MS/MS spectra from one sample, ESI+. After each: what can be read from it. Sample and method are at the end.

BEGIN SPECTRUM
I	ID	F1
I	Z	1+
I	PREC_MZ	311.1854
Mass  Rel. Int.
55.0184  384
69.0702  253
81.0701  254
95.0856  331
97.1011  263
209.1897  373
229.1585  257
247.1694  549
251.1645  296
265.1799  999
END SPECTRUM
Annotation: Ion formula C17H27O5+; adduct and structure open. tR 583 s.
Peaks: 265.1799 C16H25O3+ loss of CH2O2 | 251.1645 C15H23O3+ loss of C2H4O2 | 247.1694 C16H23O2+ loss of CH2O2 + H2O | 229.1585 C16H21O+ loss of CH6O4 | 209.1897 C14H25O+ loss of C3H2O4 | 97.1011 C7H13+ | 95.0856 C7H11+ | 81.0701 C6H9+ | 69.0702 C5H9+ | 55.0184 C3H3O+

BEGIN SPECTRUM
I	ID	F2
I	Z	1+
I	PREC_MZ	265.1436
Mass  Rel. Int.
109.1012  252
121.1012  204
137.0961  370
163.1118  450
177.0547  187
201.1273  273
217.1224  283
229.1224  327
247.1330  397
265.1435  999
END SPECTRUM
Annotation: Ion formula C15H21O4+; adduct and structure open. tR 579 s.
Peaks: 265.1435 C15H21O4+ precursor | 247.1330 C15H19O3+ loss of H2O | 229.1224 C15H17O2+ loss of 2 H2O | 217.1224 C14H17O2+ loss of CH4O2 | 201.1273 C14H17O+ loss of CH2O2 + H2O | 177.0547 C10H9O3+ loss of C5H12O | 163.1118 C11H15O+ loss of C4H6O3 | 137.0961 C9H13O+ loss of C6H8O3 | 121.1012 C9H13+ loss of C6H8O4 | 109.1012 C8H13+ loss of C7H8O4

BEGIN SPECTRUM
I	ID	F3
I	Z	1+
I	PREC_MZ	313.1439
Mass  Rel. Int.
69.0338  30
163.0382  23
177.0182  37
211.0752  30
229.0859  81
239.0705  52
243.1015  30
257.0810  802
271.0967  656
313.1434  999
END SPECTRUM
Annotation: Ion C19H21O4+, likely [M+H]+ of C19H20O4; structure open. tR 596 s.
Peaks: 313.1434 C19H21O4+ precursor | 271.0967 C16H15O4+ loss of C3H6 | 257.0810 C15H13O4+ loss of C4H8 | 239.0705 C15H11O3+ loss of C4H10O | 229.0859 C14H13O3+ loss of C5H8O | 177.0182 C9H5O4+ loss of C10H16

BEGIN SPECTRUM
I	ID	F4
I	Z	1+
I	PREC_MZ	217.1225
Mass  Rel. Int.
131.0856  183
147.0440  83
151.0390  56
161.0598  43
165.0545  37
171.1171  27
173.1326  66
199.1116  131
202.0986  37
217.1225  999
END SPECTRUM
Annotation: Ion formula C14H17O2+; adduct and structure open. May be an in-source fragment of F2. tR 580 s.
Peaks: 217.1225 C14H17O2+ precursor | 202.0986 C13H14O2+• | 199.1116 C14H15O+ loss of H2O | 173.1326 C13H17+ loss of CO2 | 171.1171 C13H15+ loss of CH2O2 | 161.0598 C10H9O2+ loss of C4H8 | 147.0440 C9H7O2+ loss of C5H10 | 131.0856 C10H11+ loss of C4H6O2

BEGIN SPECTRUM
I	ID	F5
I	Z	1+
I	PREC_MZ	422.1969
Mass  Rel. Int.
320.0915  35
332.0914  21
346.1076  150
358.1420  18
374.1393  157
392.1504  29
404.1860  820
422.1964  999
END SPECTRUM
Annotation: Ion formula C25H28NO5+; adduct and structure open. tR 589 s.
Peaks: 422.1964 C25H28NO5+ precursor | 404.1860 C25H26NO4+ loss of H2O | 374.1393 C23H20NO4+ loss of C2H8O | 320.0915 C19H14NO4+ loss of C6H14O

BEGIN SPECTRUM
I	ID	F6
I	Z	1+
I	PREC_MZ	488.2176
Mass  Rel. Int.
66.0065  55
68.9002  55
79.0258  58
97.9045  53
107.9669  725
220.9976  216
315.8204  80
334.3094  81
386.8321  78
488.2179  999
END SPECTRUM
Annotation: No confident match or formula. tR 580 s.

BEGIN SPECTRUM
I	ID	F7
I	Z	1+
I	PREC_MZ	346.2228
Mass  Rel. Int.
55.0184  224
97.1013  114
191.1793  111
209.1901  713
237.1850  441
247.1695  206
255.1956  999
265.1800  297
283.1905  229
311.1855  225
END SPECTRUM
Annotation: [M+NH4]+ of C17H28O6. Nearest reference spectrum 2-[(1S)-1-carboxyundecyl]-5-oxotetrahydrofuran-2-carboxylic acid, O=C(O)C(CCCCCCCCCC)C1(C(=O)O)CCC(=O)O1; the fit is partial, so an isomer is as likely. The spectrum does not place double bonds or branches. tR 584 s.
Peaks: 311.1855 C17H27O5+ loss of H2O + NH3 | 283.1905 C16H27O4+ loss of CH5NO2 | 265.1800 C16H25O3+ loss of CH7NO3 | 255.1956 C15H27O3+ loss of C2H5NO3 | 247.1695 C16H23O2+ loss of CH9NO4 | 237.1850 C15H25O2+ loss of C2H7NO4 | 209.1901 C14H25O+ loss of C3H7NO5 | 97.1013 C7H13+ | 55.0184 C3H3O+

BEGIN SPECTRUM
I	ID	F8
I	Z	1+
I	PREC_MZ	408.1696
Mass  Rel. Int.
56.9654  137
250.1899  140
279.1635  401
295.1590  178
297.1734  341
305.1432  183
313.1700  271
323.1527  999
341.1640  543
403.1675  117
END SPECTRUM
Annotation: Unassigned. tR 587 s.

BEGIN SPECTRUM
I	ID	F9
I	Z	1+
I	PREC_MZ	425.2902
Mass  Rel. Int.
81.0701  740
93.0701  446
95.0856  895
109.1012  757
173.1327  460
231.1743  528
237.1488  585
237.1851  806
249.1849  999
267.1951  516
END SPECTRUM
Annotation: Ion formula C24H41O6+; adduct and structure open. tR 587 s.
Peaks: 267.1951 C16H27O3+ loss of C8H14O3 | 249.1849 C16H25O2+ loss of C8H16O4 | 237.1851 C15H25O2+ loss of C9H16O4 | 237.1488 C14H21O3+ loss of C10H20O3 | 231.1743 C16H23O+ loss of C8H18O5 | 173.1327 C13H17+ | 109.1012 C8H13+ | 95.0856 C7H11+ | 93.0701 C7H9+ | 81.0701 C6H9+

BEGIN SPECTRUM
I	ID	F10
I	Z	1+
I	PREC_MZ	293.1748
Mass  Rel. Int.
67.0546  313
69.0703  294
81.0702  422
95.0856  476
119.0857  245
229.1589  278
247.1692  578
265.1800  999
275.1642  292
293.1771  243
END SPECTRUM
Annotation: Ion formula C17H25O4+; adduct and structure open. tR 585 s.
Peaks: 293.1771 C17H25O4+ precursor | 275.1642 C17H23O3+ loss of H2O | 265.1800 C16H25O3+ loss of CO | 247.1692 C16H23O2+ loss of CH2O2 | 229.1589 C16H21O+ loss of CH2O2 + H2O | 119.0857 C9H11+ loss of C8H14O4 | 95.0856 C7H11+ loss of C10H14O4 | 81.0702 C6H9+ | 69.0703 C5H9+ | 67.0546 C5H7+

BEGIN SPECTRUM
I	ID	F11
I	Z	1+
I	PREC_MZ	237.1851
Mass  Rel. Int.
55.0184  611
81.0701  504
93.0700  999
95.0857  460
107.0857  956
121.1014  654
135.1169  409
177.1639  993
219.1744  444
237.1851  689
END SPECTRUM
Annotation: Ion formula C15H25O2+; adduct and structure open. May be an in-source fragment of F7. tR 585 s.
Peaks: 237.1851 C15H25O2+ precursor | 219.1744 C15H23O+ loss of H2O | 177.1639 C13H21+ loss of C2H4O2 | 135.1169 C10H15+ loss of C5H10O2 | 121.1014 C9H13+ loss of C6H12O2 | 107.0857 C8H11+ loss of C7H14O2 | 95.0857 C7H11+ loss of C8H14O2 | 93.0700 C7H9+ loss of C8H16O2 | 81.0701 C6H9+ loss of C9H16O2 | 55.0184 C3H3O+ loss of C12H22O

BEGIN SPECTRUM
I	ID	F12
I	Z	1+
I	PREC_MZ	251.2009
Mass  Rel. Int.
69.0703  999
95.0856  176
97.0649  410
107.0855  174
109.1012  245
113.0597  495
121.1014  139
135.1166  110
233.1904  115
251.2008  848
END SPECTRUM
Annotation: Ion formula C16H27O2+; adduct and structure open. tR 599 s.
Ranked candidates for C16H26O2 [M+H]+: CC(C)=CCCC(C)C=COC(=O)C1(C)CC1C: 6% | [(2E)-3,7-dimethylocta-2,6-dienyl] 4-methylpent-3-enoate, CC(C)=CCCC(C)=CCOC(=O)CC=C(C)C: 5% | something else: 89%
Peaks: 251.2008 C16H27O2+ precursor | 233.1904 C16H25O+ loss of H2O | 135.1166 C10H15+ loss of C6H12O2 | 121.1014 C9H13+ loss of C7H14O2 | 113.0597 C6H9O2+ loss of C10H18 | 109.1012 C8H13+ loss of C8H14O2 | 107.0855 C8H11+ loss of C8H16O2 | 97.0649 C6H9O+ loss of C10H18O | 95.0856 C7H11+ loss of C9H16O2 | 69.0703 C5H9+ loss of C11H18O2

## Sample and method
Acquired on: Q Exactive
Study design: A library of natural product samples arranged in multi-well plates was profiled by LC-MS/MS in positive mode on a Q Exactive for GNPS spectral library building. No treatment comparison is designed.
Preparation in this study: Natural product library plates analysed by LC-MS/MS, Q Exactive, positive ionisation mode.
Sample: method: Q Exactive, positive mode; material: natural product library plate
Project: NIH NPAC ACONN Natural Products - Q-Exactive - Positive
Tags: Natural Products
